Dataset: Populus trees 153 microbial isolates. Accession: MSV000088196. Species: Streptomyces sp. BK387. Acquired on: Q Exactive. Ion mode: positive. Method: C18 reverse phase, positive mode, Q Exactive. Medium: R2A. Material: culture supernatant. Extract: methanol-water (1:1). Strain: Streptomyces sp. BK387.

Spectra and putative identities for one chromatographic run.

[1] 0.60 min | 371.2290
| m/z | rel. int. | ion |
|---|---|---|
| 116.071 | 16 | C5H10NO2+ |
| 129.066 | 25 | C5H9N2O2+ |
| 129.102 | 172 | C6H13N2O+ |
| 130.086 | 246 | C6H12NO2+ |
| 147.113 | 364 | C6H15N2O2+ |
| 166.087 | 18 | C9H12NO2+ |
| 178.017 | 20 |  |
| 192.033 | 43 |  |
| 197.129 | 141 | C10H17N2O2+ |
| 270.182 | 19 | C13H24N3O3+ |
| 308.075 | 19 |  |
| 325.130 | 29 |  |
| 326.208 | 16 | C16H28N3O4+ |
| 371.229 | 999 | C17H31N4O5+ (precursor) |
Which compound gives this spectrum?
Likely formula C17H30N4O5 ([M+H]+, ion C17H31N4O5+).
Possible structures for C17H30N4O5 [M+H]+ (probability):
Pyroglutamylisoleucyllysine, CCC(C)C(NC(=O)C1CCC(=O)N1)C(=O)NC(CCCCN)C(=O)O, p=24%
PyroGlu-Leu-Lys, CC(C)CC(NC(=O)C1CCC(=O)N1)C(=O)NC(CCCCN)C(=O)O, p=18%
not listed, p=58%

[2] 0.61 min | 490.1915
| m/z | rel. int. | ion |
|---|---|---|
| 120.081 | 77 | C8H10N+ |
| 129.102 | 81 |  |
| 132.081 | 408 | C9H10N+ |
| 148.060 | 44 | C5H10NO4+ |
| 166.086 | 181 | C9H12NO2+ |
| 178.086 | 730 | C10H12NO2+ |
| 179.090 | 44 |  |
| 201.123 | 46 |  |
| 244.097 | 135 | C14H14NO3+ |
| 264.123 | 134 | C14H18NO4+ |
| 292.118 | 367 | C15H18NO5+ |
| 310.129 | 999 | C15H20NO6+ |
| 311.132 | 100 |  |
| 472.182 | 93 | C21H30NO11+ |
Best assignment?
Likely formula C21H31NO12 ([M+H]+, ion C21H32NO12+).
Possible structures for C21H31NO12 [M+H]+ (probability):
O=C(O)C(Cc1ccccc1)NCC1(O)OCC(O)C(OC2OC(CO)C(O)C(O)C2O)C1O, p=10%
not listed, p=90%

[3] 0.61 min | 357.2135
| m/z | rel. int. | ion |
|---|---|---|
| 129.102 | 999 | C6H13N2O+ |
| 130.086 | 134 | C6H12NO2+ |
| 147.113 | 193 | C6H15N2O2+ |
| 153.139 | 148 | C9H17N2+ |
| 181.134 | 113 | C10H17N2O+ |
| 209.129 | 180 | C11H17N2O2+ |
| 211.108 | 122 | C10H15N2O3+ |
| 222.124 | 188 | C11H16N3O2+ |
| 240.135 | 617 | C11H18N3O3+ |
| 244.166 | 85 | C11H22N3O3+ |
| 258.095 | 78 |  |
| 258.145 | 240 | C11H20N3O4+ |
| 298.176 | 90 | C14H24N3O4+ |
| 357.214 | 840 | C16H29N4O5+ (precursor) |
Which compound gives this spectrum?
Likely formula C16H28N4O5 ([M+H]+, ion C16H29N4O5+).

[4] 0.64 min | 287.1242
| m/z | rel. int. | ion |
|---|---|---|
| 116.071 | 132 | C5H10NO2+ |
| 128.071 | 999 | C6H10NO2+ |
| 130.050 | 144 | C5H8NO3+ |
| 130.086 | 683 | C6H12NO2+ |
| 156.066 | 144 | C7H10NO3+ |
| 179.118 | 171 | C10H15N2O+ |
| 180.102 | 357 | C10H14NO2+ |
| 182.118 | 114 | C10H16NO2+ |
| 197.128 | 116 | C10H17N2O2+ |
| 224.056 | 180 | C10H10NO5+ |
| 224.092 | 185 | C11H14NO4+ |
| 225.124 | 173 | C11H17N2O3+ |
| 243.134 | 894 | C11H19N2O4+ |
| 287.124 | 197 | C12H19N2O6+ (precursor) |
What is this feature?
Ion formula C12H19N2O6+; adduct and structure open.

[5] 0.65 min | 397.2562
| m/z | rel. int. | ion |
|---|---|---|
| 112.087 | 20 | C5H10N3+ |
| 116.071 | 19 | C5H10NO2+ |
| 120.081 | 20 | C8H10N+ |
| 130.086 | 21 | C6H12NO2+ |
| 156.077 | 22 | C6H10N3O2+ |
| 167.154 | 32 | C10H19N2+ |
| 175.119 | 101 | C6H15N4O2+ |
| 195.149 | 62 | C11H19N2O+ |
| 210.076 | 22 | C10H12NO4+ |
| 223.145 | 54 | C12H19N2O2+ |
| 314.183 | 190 | C13H24N5O4+ |
| 379.246 | 24 | C18H31N6O3+ |
| 380.229 | 71 | C18H30N5O4+ |
| 397.256 | 999 | C18H33N6O4+ (precursor) |
Best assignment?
Tentative composition C18H33N6O4+.

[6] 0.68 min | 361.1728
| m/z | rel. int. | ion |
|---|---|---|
| 115.050 | 276 | C4H7N2O2+ |
| 129.102 | 141 | C6H13N2O+ |
| 148.061 | 151 | C5H10NO4+ |
| 157.061 | 334 | C6H9N2O3+ |
| 183.113 | 236 | C9H15N2O2+ |
| 184.072 | 194 | C7H10N3O3+ |
| 185.056 | 373 | C7H9N2O4+ |
| 185.165 | 721 | C10H21N2O+ |
| 212.067 | 261 | C8H10N3O4+ |
| 213.160 | 214 | C11H21N2O2+ |
| 230.077 | 999 | C8H12N3O5+ |
| 280.130 | 524 | C13H18N3O4+ |
| 298.140 | 507 | C13H20N3O5+ |
| 326.135 | 198 | C14H20N3O6+ |
Identity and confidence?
Likely formula C14H24N4O7 ([M+H]+, ion C14H25N4O7+).

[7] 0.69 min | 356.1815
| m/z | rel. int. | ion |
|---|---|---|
| 116.071 | 287 | C5H10NO2+ |
| 129.102 | 291 | C6H13N2O+ |
| 130.086 | 250 | C6H12NO2+ |
| 178.073 | 174 |  |
| 183.113 | 999 | C9H15N2O2+ |
| 209.129 | 167 | C11H17N2O2+ |
| 211.108 | 457 | C10H15N2O3+ |
| 224.078 | 983 |  |
| 239.103 | 996 | C11H15N2O4+ |
| 241.118 | 197 | C11H17N2O4+ |
| 259.129 | 811 | C11H19N2O5+ |
| 289.048 | 214 |  |
| 338.171 | 168 | C16H24N3O5+ |
| 356.182 | 827 | C16H26N3O6+ (precursor) |
Which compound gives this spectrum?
Likely formula C16H25N3O6 ([M+H]+, ion C16H26N3O6+).

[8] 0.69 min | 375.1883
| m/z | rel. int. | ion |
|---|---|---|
| 112.039 | 123 | C5H6NO2+ |
| 129.066 | 300 | C5H9N2O2+ |
| 129.102 | 141 | C6H13N2O+ |
| 130.050 | 117 | C5H8NO3+ |
| 148.061 | 312 | C5H10NO4+ |
| 183.113 | 196 | C9H15N2O2+ |
| 201.124 | 999 | C9H17N2O3+ |
| 228.135 | 160 | C10H18N3O3+ |
| 229.119 | 383 | C10H17N2O4+ |
| 240.098 | 180 | C10H14N3O4+ |
| 245.096 | 132 |  |
| 295.177 | 164 | C14H23N4O3+ |
| 313.188 | 141 | C14H25N4O4+ |
| 375.189 | 423 | C15H27N4O7+ (precursor) |
Which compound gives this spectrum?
Likely formula C15H26N4O7 ([M+H]+, ion C15H27N4O7+).

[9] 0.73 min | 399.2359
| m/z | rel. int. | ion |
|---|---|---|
| 115.087 | 30 | C5H11N2O+ |
| 116.071 | 60 | C5H10NO2+ |
| 156.077 | 25 | C6H10N3O2+ |
| 158.093 | 171 | C6H12N3O2+ |
| 175.119 | 140 | C6H15N4O2+ |
| 197.128 | 54 | C10H17N2O2+ |
| 224.056 | 31 | C10H10NO5+ |
| 229.119 | 106 | C10H17N2O4+ |
| 286.139 | 47 | C12H20N3O5+ |
| 311.209 | 23 | C15H27N4O3+ |
| 339.203 | 23 | C16H27N4O4+ |
| 381.250 | 24 |  |
| 382.209 | 44 | C17H28N5O5+ |
| 399.236 | 999 | C17H31N6O5+ (precursor) |
What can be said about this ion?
Likely formula C17H30N6O5 ([M+H]+, ion C17H31N6O5+).

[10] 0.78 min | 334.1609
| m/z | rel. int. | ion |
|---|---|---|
| 129.066 | 297 | C5H9N2O2+ |
| 129.102 | 210 | C6H13N2O+ |
| 130.050 | 261 | C5H8NO3+ |
| 132.102 | 528 | C6H14NO2+ |
| 156.077 | 224 | C6H10N3O2+ |
| 157.061 | 448 | C6H9N2O3+ |
| 175.072 | 786 | C6H11N2O4+ |
| 197.129 | 279 | C10H17N2O2+ |
| 203.066 | 789 | C7H11N2O5+ |
| 219.134 | 215 | C9H19N2O4+ |
| 225.124 | 204 | C11H17N2O3+ |
| 243.134 | 999 | C11H19N2O4+ |
| 270.145 | 174 | C12H20N3O4+ |
| 288.144 | 203 |  |
Identity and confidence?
Likely formula C13H23N3O7 ([M+H]+, ion C13H24N3O7+).

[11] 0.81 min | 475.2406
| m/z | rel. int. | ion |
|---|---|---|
| 129.102 | 96 | C6H13N2O+ |
| 130.050 | 110 | C5H8NO3+ |
| 148.061 | 157 | C5H10NO4+ |
| 185.165 | 614 | C10H21N2O+ |
| 201.124 | 122 | C9H17N2O3+ |
| 213.160 | 165 | C11H21N2O2+ |
| 215.139 | 142 | C10H19N2O3+ |
| 217.082 | 213 | C8H13N2O5+ |
| 229.119 | 179 | C10H17N2O4+ |
| 245.077 | 148 | C9H13N2O6+ |
| 247.129 | 207 | C10H19N2O5+ |
| 263.088 | 999 | C9H15N2O7+ |
| 264.091 | 70 |  |
| 376.172 | 153 | C15H26N3O8+ |
What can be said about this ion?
Likely formula C20H34N4O9 ([M+H]+, ion C20H35N4O9+).

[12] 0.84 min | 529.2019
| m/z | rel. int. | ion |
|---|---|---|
| 144.081 | 73 | C10H10N+ |
| 156.081 | 72 | C11H10N+ |
| 187.108 | 131 | C8H15N2O3+ |
| 188.071 | 107 | C11H10NO2+ |
| 229.097 | 999 | C13H13N2O2+ |
| 230.101 | 99 |  |
| 258.113 | 116 | C15H16NO3+ |
| 276.123 | 202 | C15H18NO4+ |
| 296.092 | 75 |  |
| 313.119 | 90 |  |
| 331.129 | 110 | C17H19N2O5+ |
| 332.113 | 282 | C17H18NO6+ |
| 349.140 | 755 | C17H21N2O6+ |
| 511.193 | 102 | C23H31N2O11+ |
What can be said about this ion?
Likely formula C23H32N2O12 ([M+H]+, ion C23H33N2O12+).

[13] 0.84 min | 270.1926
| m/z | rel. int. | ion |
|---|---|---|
| 182.165 | 15 |  |
| 183.149 | 33 | C10H19N2O+ |
| 210.160 | 21 | C11H20N3O+ |
| 211.144 | 394 | C11H19N2O2+ |
| 212.148 | 24 |  |
| 228.171 | 11 |  |
| 253.166 | 142 | C12H21N4O2+ |
| 254.170 | 10 |  |
| 270.193 | 999 | C12H24N5O2+ (precursor) |
Which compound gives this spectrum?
Likely formula C12H23N5O2 ([M+H]+, ion C12H24N5O2+). Class: Carboxylic acids and derivatives.
Possible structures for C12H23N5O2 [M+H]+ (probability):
cyclo(L-Leu-Arg), CC(C)CC1NC(=O)C(CCCNC(=N)N)NC1=O, p=42%
CCC(C)C1NC(=O)C(CCCNC(=N)N)NC1=O (in silico), p=4%
not listed, p=54%

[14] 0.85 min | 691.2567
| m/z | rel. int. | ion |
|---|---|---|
| 144.081 | 66 | C10H10N+ |
| 156.081 | 70 | C11H10N+ |
| 188.070 | 78 | C11H10NO2+ |
| 229.097 | 999 | C13H13N2O2+ |
| 230.101 | 75 |  |
| 258.112 | 75 | C15H16NO3+ |
| 271.108 | 71 | C15H15N2O3+ |
| 276.123 | 143 | C15H18NO4+ |
| 313.119 | 92 | C17H17N2O4+ |
| 331.129 | 118 | C17H19N2O5+ |
| 332.113 | 285 | C17H18NO6+ |
| 349.140 | 689 | C17H21N2O6+ |
| 350.143 | 63 |  |
| 511.193 | 132 | C23H31N2O11+ |
Which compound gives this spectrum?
Likely formula C29H42N2O17 ([M+H]+, ion C29H43N2O17+).

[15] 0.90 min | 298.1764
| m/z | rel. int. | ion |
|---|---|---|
| 115.087 | 131 | C5H11N2O+ |
| 116.071 | 68 | C5H10NO2+ |
| 167.154 | 999 | C10H19N2+ |
| 168.158 | 49 |  |
| 195.149 | 710 | C11H19N2O+ |
| 196.153 | 49 |  |
| 201.124 | 455 | C9H17N2O3+ |
| 211.144 | 52 | C11H19N2O2+ |
| 223.144 | 624 | C12H19N2O2+ |
| 235.108 | 274 | C12H15N2O3+ |
| 253.118 | 52 | C12H17N2O4+ |
| 263.103 | 178 |  |
| 281.114 | 103 |  |
| 298.177 | 418 | C14H24N3O4+ (precursor) |
Best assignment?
Tentative composition C14H24N3O4+.

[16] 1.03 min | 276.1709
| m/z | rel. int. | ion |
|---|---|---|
| 120.081 | 49 | C8H10N+ |
| 129.102 | 56 | C6H13N2O+ |
| 152.071 | 43 | C8H10NO2+ |
| 175.087 | 56 | C10H11N2O+ |
| 193.930 | 91 |  |
| 203.082 | 46 | C11H11N2O2+ |
| 211.941 | 48 |  |
| 231.149 | 92 | C14H19N2O+ |
| 259.144 | 999 | C15H19N2O2+ |
| 260.148 | 76 |  |
| 276.171 | 610 | C15H22N3O2+ (precursor) |
What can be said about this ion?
Likely formula C15H21N3O2 ([M+H]+, ion C15H22N3O2+).
Possible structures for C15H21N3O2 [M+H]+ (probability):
3-(4-aminobutyl)-6-benzylpiperazine-2,5-dione, NCCCCC1NC(=O)C(Cc2ccccc2)NC1=O, p=39%
not listed, p=61%

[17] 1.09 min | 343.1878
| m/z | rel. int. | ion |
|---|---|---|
| 116.071 | 40 | C5H10NO2+ |
| 130.065 | 46 | C9H8N+ |
| 155.082 | 42 | C7H11N2O2+ |
| 167.154 | 36 | C10H19N2+ |
| 211.108 | 106 |  |
| 212.103 | 40 |  |
| 223.144 | 32 | C12H19N2O2+ |
| 263.103 | 122 |  |
| 275.015 | 43 |  |
| 283.156 | 70 | C16H19N4O+ |
| 284.140 | 380 | C16H18N3O2+ |
| 285.143 | 42 |  |
| 326.161 | 177 | C17H20N5O2+ |
| 343.188 | 999 | C17H23N6O2+ (precursor) |
What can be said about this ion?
Likely formula C17H22N6O2 ([M+H]+, ion C17H23N6O2+).

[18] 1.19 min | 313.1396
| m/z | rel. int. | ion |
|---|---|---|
| 101.060 | 27 |  |
| 175.087 | 29 |  |
| 188.107 | 29 |  |
| 205.134 | 65 | C12H17N2O+ |
| 214.086 | 69 | C13H12NO2+ |
| 215.139 | 75 | C10H19N2O3+ |
| 222.113 | 111 | C12H16NO3+ |
| 231.113 | 112 | C13H15N2O2+ |
| 249.124 | 524 | C13H17N2O3+ |
| 250.127 | 34 |  |
| 267.134 | 999 | C13H19N2O4+ |
| 268.138 | 93 |  |
| 268.166 | 77 |  |
| 313.140 | 273 | C14H21N2O6+ (precursor) |
Best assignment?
Ion formula C14H21N2O6+; adduct and structure open.

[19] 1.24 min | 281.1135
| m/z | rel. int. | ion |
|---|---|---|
| 120.081 | 985 | C8H10N+ |
| 121.084 | 38 |  |
| 130.065 | 29 | C9H8N+ |
| 149.060 | 23 | C9H9O2+ |
| 166.086 | 792 | C9H12NO2+ |
| 167.090 | 39 |  |
| 189.102 | 91 |  |
| 193.930 | 27 |  |
| 217.098 | 26 | C12H13N2O2+ |
| 218.081 | 71 |  |
| 235.108 | 999 | C12H15N2O3+ |
| 236.112 | 65 |  |
| 281.113 | 206 | C13H17N2O5+ (precursor) |
Annotation?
[M+H]+ of C13H16N2O5. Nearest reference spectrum Asp-Phe, C(O)(=NC(Cc1ccccc1)C(=O)O)C(N)CC(=O)O; the fit is partial, so an isomer is as likely.

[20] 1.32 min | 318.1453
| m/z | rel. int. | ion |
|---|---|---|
| 143.045 | 43 | C5H7N2O3+ |
| 144.081 | 46 | C10H10N+ |
| 158.097 | 999 | C11H12N+ |
| 159.100 | 60 |  |
| 161.056 | 46 | C5H9N2O4+ |
| 168.081 | 72 | C12H10N+ |
| 170.096 | 71 | C12H12N+ |
| 184.076 | 89 | C12H10NO+ |
| 185.108 | 195 | C12H13N2+ |
| 187.123 | 37 |  |
| 196.076 | 74 | C13H10NO+ |
| 275.103 | 49 | C14H15N2O4+ |
| 301.119 | 156 | C16H17N2O4+ |
| 318.145 | 66 | C16H20N3O4+ (precursor) |
What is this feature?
Likely formula C16H19N3O4 ([M+H]+, ion C16H20N3O4+).
Possible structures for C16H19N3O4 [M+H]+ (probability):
CC1NC(C(=O)NC(CO)C(=O)O)Cc2c1[nH]c1ccccc21 (in silico), p=14%
not listed, p=86%

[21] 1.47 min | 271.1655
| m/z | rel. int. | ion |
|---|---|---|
| 112.076 | 999 | C6H10NO+ |
| 113.079 | 29 |  |
| 123.055 | 26 |  |
| 131.049 | 26 |  |
| 174.113 | 140 | C8H16NO3+ |
| 183.077 | 39 |  |
| 225.160 | 129 | C12H21N2O2+ |
| 228.171 | 29 |  |
| 229.082 | 26 |  |
| 253.155 | 47 | C13H21N2O3+ |
| 271.164 | 626 | C13H23N2O4+ (precursor) |
Best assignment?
Likely formula C13H22N2O4 ([M+H]+, ion C13H23N2O4+).

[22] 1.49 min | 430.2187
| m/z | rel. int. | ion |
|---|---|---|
| 129.102 | 304 | C6H13N2O+ |
| 130.086 | 216 | C6H12NO2+ |
| 147.113 | 287 | C6H15N2O2+ |
| 249.124 | 200 | C13H17N2O3+ |
| 256.118 | 140 | C12H18NO5+ |
| 267.134 | 181 | C13H19N2O4+ |
| 277.119 | 201 |  |
| 284.113 | 457 | C13H18NO6+ |
| 295.129 | 256 | C14H19N2O5+ |
| 302.171 | 269 | C13H24N3O5+ |
| 313.139 | 149 | C14H21N2O6+ |
| 331.149 | 128 | C14H23N2O7+ |
| 412.207 | 131 | C19H30N3O7+ |
| 430.219 | 999 | C19H32N3O8+ (precursor) |
Identity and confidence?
Tentative composition C19H32N3O8+.

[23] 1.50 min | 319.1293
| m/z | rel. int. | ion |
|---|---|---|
| 158.097 | 185 | C11H12N+ |
| 159.100 | 50 |  |
| 184.076 | 27 | C12H10NO+ |
| 185.107 | 35 | C12H13N2+ |
| 211.087 | 249 | C13H11N2O+ |
| 241.097 | 47 | C14H13N2O2+ |
| 247.087 | 28 | C16H11N2O+ |
| 255.134 | 25 |  |
| 265.097 | 59 | C16H13N2O2+ |
| 283.108 | 40 | C16H15N2O3+ |
| 284.092 | 23 | C16H14NO4+ |
| 301.119 | 308 | C16H17N2O4+ |
| 302.122 | 42 |  |
| 319.129 | 999 | C16H19N2O5+ (precursor) |
What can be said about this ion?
Tentative composition C16H19N2O5+.

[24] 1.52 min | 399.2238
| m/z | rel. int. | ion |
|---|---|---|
| 116.071 | 332 | C5H10NO2+ |
| 129.102 | 46 | C6H13N2O+ |
| 130.086 | 45 | C6H12NO2+ |
| 140.071 | 41 | C7H10NO2+ |
| 171.077 | 148 | C7H11N2O3+ |
| 173.092 | 309 | C7H13N2O3+ |
| 199.144 | 110 | C10H19N2O2+ |
| 227.139 | 187 | C11H19N2O3+ |
| 234.040 | 59 |  |
| 284.161 | 78 | C13H22N3O4+ |
| 286.140 | 999 | C12H20N3O5+ |
| 287.143 | 53 |  |
| 310.176 | 53 | C15H24N3O4+ |
| 399.226 | 266 | C18H31N4O6+ (precursor) |
Identity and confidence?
Likely formula C18H30N4O6 ([M+H]+, ion C18H31N4O6+).

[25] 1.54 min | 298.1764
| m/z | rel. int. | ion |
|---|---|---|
| 100.076 | 50 | C5H10NO+ |
| 110.071 | 50 | C5H8N3+ |
| 116.034 | 52 | C4H6NO3+ |
| 167.082 | 64 | C8H11N2O2+ |
| 167.154 | 999 | C10H19N2+ |
| 168.158 | 58 |  |
| 195.149 | 879 | C11H19N2O+ |
| 196.153 | 71 |  |
| 201.123 | 366 | C9H17N2O3+ |
| 223.144 | 770 | C12H19N2O2+ |
| 224.148 | 56 |  |
| 275.118 | 188 |  |
| 279.134 | 84 |  |
| 298.176 | 833 | C14H24N3O4+ (precursor) |
Best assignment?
Tentative composition C14H24N3O4+.

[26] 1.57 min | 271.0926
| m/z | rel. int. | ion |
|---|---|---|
| 112.076 | 32 |  |
| 139.087 | 106 | C7H11N2O+ |
| 142.050 | 20 |  |
| 183.077 | 195 | C8H11N2O3+ |
| 211.071 | 28 |  |
| 212.056 | 27 |  |
| 229.082 | 999 | C9H13N2O5+ |
| 230.086 | 49 |  |
| 253.082 | 28 |  |
| 271.093 | 55 | C11H15N2O6+ (precursor) |
What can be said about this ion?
Ion formula C11H15N2O6+; adduct and structure open.

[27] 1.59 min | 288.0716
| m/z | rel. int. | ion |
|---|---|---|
| 113.023 | 240 | C5H5O3+ |
| 124.039 | 100 | C6H6NO2+ |
| 130.050 | 950 | C5H8NO3+ |
| 134.060 | 116 | C8H8NO+ |
| 148.061 | 303 | C5H10NO4+ |
| 156.066 | 696 | C7H10NO3+ |
| 158.045 | 114 | C6H8NO4+ |
| 178.050 | 100 | C9H8NO3+ |
| 180.066 | 343 | C9H10NO3+ |
| 196.061 | 99 | C9H10NO4+ |
| 224.056 | 999 | C10H10NO5+ |
| 229.082 | 566 |  |
| 242.066 | 229 | C10H12NO6+ |
| 271.093 | 209 |  |
Identity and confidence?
Likely formula C11H13NO8 ([M+H]+, ion C11H14NO8+). Class: Carboxylic acids and derivatives.

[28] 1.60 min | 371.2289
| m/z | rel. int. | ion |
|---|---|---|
| 129.102 | 999 | C6H13N2O+ |
| 132.102 | 42 | C6H14NO2+ |
| 155.082 | 49 | C7H11N2O2+ |
| 215.139 | 126 | C10H19N2O3+ |
| 222.124 | 245 | C11H16N3O2+ |
| 223.108 | 85 | C11H15N2O3+ |
| 225.160 | 57 | C12H21N2O2+ |
| 240.134 | 938 | C11H18N3O3+ |
| 241.138 | 78 |  |
| 258.145 | 282 | C11H20N3O4+ |
| 312.192 | 72 | C15H26N3O4+ |
| 335.208 | 45 | C17H27N4O3+ |
| 353.219 | 66 | C17H29N4O4+ |
| 371.229 | 536 | C17H31N4O5+ (precursor) |
What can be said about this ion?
Ion formula C17H31N4O5+; adduct and structure open.

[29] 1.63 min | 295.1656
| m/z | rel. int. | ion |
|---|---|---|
| 120.081 | 403 | C8H10N+ |
| 121.084 | 16 |  |
| 130.050 | 36 | C5H8NO3+ |
| 161.107 | 42 | C10H13N2+ |
| 166.086 | 416 | C9H12NO2+ |
| 167.090 | 25 |  |
| 186.091 | 34 | C12H12NO+ |
| 231.077 | 15 |  |
| 231.113 | 28 | C13H15N2O2+ |
| 232.097 | 42 | C13H14NO3+ |
| 249.087 | 43 |  |
| 277.118 | 18 |  |
| 278.102 | 62 |  |
| 295.165 | 999 | C15H23N2O4+ (precursor) |
What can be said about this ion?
Ion formula C15H23N2O4+; adduct and structure open. Possibly formed in the source.

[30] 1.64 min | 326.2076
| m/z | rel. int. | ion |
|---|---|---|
| 116.071 | 63 | C5H10NO2+ |
| 118.086 | 255 | C5H12NO2+ |
| 153.139 | 881 | C9H17N2+ |
| 166.086 | 68 | C9H12NO2+ |
| 181.097 | 389 | C9H13N2O2+ |
| 181.134 | 700 | C10H17N2O+ |
| 183.149 | 203 | C10H19N2O+ |
| 209.092 | 332 | C10H13N2O3+ |
| 209.129 | 999 | C11H17N2O2+ |
| 211.144 | 81 | C11H19N2O2+ |
| 213.124 | 107 | C10H17N2O3+ |
| 229.155 | 437 | C11H21N2O3+ |
| 234.040 | 97 |  |
| 326.208 | 409 | C16H28N3O4+ (precursor) |
Identity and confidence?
Likely formula C16H27N3O4 ([M+H]+, ion C16H28N3O4+).

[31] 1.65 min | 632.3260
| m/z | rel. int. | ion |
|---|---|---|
| 173.056 | 126 | C6H9N2O4+ |
| 190.082 | 126 | C6H12N3O4+ |
| 283.104 | 219 | C11H15N4O5+ |
| 301.115 | 999 | C11H17N4O6+ |
| 354.178 | 83 | C15H24N5O5+ |
| 355.162 | 107 | C15H23N4O6+ |
| 372.188 | 247 |  |
| 382.173 | 70 |  |
| 383.156 | 200 |  |
| 400.183 | 635 |  |
| 401.186 | 67 |  |
| 468.246 | 150 |  |
| 485.273 | 148 |  |
| 513.267 | 98 | C22H37N6O8+ |
What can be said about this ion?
Likely formula C26H45N7O11 ([M+H]+, ion C26H46N7O11+).

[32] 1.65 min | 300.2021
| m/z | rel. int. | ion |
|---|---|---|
| 120.011 | 114 |  |
| 130.065 | 415 |  |
| 133.086 | 999 | C6H13O3+ |
| 142.086 | 237 |  |
| 152.071 | 129 | C8H10NO2+ |
| 170.060 | 148 |  |
| 177.112 | 335 |  |
| 197.129 | 146 |  |
| 213.124 | 142 |  |
| 255.134 | 244 |  |
| 272.092 | 183 |  |
| 283.129 | 87 |  |
| 283.176 | 606 | C12H27O7+ |
| 284.103 | 694 |  |
What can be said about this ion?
Ion formula C12H30NO7+; adduct and structure open.

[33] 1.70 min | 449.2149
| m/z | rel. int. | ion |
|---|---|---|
| 120.081 | 80 | C8H10N+ |
| 129.102 | 64 | C6H13N2O+ |
| 141.102 | 123 | C7H13N2O+ |
| 171.077 | 117 | C7H11N2O3+ |
| 183.124 | 124 | C8H15N4O+ |
| 249.124 | 134 | C13H17N2O3+ |
| 258.156 | 218 | C10H20N5O3+ |
| 302.147 | 102 | C11H20N5O5+ |
| 318.145 | 64 | C16H20N3O4+ |
| 346.176 | 102 | C18H24N3O4+ |
| 388.199 | 208 | C19H26N5O4+ |
| 405.225 | 698 | C19H29N6O4+ |
| 406.228 | 77 |  |
| 449.215 | 999 | C20H29N6O6+ (precursor) |
Identity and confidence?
Likely formula C20H28N6O6 ([M+H]+, ion C20H29N6O6+).
